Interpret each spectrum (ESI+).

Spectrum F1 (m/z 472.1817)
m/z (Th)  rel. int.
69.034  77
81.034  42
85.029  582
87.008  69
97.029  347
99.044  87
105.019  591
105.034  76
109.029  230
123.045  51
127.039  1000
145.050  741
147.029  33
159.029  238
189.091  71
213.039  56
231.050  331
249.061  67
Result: C21H30NO11+; most likely C21H26O11 as [M+NH4]+. No structure assigned. (p = 0.99). tR 341 s.
Peak assignments: 69.034 = C4H5O+; 81.034 = C5H5O+; 85.029 = C4H5O2+; 87.008 = C3H3O3+; 97.029 = C5H5O2+; 99.044 = C5H7O2+; 105.019 = C3H5O4+; 105.034 = C7H5O+; 109.029 = C6H5O2+; 123.045 = C7H7O2+; 127.039 = C6H7O3+; 145.050 = C6H9O4+; 159.029 = C6H7O5+; 189.091 = C12H13O2+; 213.039 = C9H9O6+; 231.050 = C9H11O7+; 249.061 = C9H13O8+

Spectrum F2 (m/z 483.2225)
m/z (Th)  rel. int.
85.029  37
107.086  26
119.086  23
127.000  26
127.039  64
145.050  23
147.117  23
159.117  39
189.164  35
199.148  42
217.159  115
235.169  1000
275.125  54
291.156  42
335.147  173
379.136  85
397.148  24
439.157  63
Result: C24H35O10+; most likely C24H34O10 as [M+H]+. No structure assigned. Class: Prenol lipids. (p = 0.91). tR 324 s.
Peak assignments: 127.039 = C6H7O3+; 199.148 = C15H19+; 217.159 = C15H21O+; 235.169 = C15H23O2+

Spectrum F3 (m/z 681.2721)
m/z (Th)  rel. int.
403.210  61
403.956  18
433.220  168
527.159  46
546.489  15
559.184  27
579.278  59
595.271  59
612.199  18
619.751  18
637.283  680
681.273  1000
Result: Unknown. tR 362 s.

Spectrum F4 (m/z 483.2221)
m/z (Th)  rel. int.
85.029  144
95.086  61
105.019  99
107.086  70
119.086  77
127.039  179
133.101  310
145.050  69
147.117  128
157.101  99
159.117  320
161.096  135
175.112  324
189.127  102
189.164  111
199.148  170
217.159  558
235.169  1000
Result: Ion formula C24H35O10+; adduct and structure open. Class: Prenol lipids. (p = 0.99). tR 362 s.
Peak assignments: 85.029 = C4H5O2+; 95.086 = C7H11+; 105.019 = C3H5O4+; 107.086 = C8H11+; 119.086 = C9H11+; 127.039 = C6H7O3+; 133.101 = C10H13+; 145.050 = C6H9O4+; 147.117 = C11H15+; 157.101 = C12H13+; 159.117 = C12H15+; 161.096 = C11H13O+; 175.112 = C12H15O+; 189.127 = C13H17O+; 189.164 = C14H21+; 199.148 = C15H19+; 217.159 = C15H21O+; 235.169 = C15H23O2+

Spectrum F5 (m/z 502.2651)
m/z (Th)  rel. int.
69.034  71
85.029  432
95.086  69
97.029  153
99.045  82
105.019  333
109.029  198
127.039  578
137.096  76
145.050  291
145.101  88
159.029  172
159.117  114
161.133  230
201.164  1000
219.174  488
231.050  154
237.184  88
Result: C24H40NO10+; most likely C24H36O10 as [M+NH4]+. No structure assigned. Class: Prenol lipids. (p = 0.97). tR 335 s.
Peak assignments: 69.034 = C4H5O+; 85.029 = C4H5O2+; 95.086 = C7H11+; 97.029 = C5H5O2+; 99.045 = C5H7O2+; 105.019 = C3H5O4+; 109.029 = C6H5O2+; 127.039 = C6H7O3+; 137.096 = C9H13O+; 145.050 = C6H9O4+; 145.101 = C11H13+; 159.029 = C6H7O5+; 159.117 = C12H15+; 161.133 = C12H17+; 201.164 = C15H21+; 219.174 = C15H23O+; 231.050 = C9H11O7+; 237.184 = C15H25O2+

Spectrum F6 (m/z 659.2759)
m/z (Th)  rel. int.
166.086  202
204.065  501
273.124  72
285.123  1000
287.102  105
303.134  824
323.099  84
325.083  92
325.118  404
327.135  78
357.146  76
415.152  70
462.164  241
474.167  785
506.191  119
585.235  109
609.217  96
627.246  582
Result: No confident match or formula. tR 318 s.

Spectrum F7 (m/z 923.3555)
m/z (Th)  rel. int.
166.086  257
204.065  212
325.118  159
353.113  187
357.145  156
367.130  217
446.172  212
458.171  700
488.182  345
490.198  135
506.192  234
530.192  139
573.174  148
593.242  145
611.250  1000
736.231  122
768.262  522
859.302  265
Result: No annotation. tR 330 s.

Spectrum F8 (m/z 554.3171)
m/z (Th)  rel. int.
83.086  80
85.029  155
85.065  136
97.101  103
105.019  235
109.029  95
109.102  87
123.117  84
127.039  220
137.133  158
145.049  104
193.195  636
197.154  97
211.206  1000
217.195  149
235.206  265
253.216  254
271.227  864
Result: C25H48NO12+; most likely C25H44O12 as [M+NH4]+. No structure assigned. Class: Fatty Acyls. (p = 0.99). tR 368 s.
Peak assignments: 83.086 = C6H11+; 85.029 = C4H5O2+; 85.065 = C5H9O+; 97.101 = C7H13+; 105.019 = C3H5O4+; 109.029 = C6H5O2+; 109.102 = C8H13+; 123.117 = C9H15+; 127.039 = C6H7O3+; 137.133 = C10H17+; 145.049 = C6H9O4+; 193.195 = C14H25+; 197.154 = C12H21O2+; 211.206 = C14H27O+; 217.195 = C16H25+; 235.206 = C16H27O+; 253.216 = C16H29O2+; 271.227 = C16H31O3+

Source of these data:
Source given for the study: Viridiplantae
Mass spectrometer: Orbitrap Fusion
Run details: setting: botanical garden, adult live plants
Data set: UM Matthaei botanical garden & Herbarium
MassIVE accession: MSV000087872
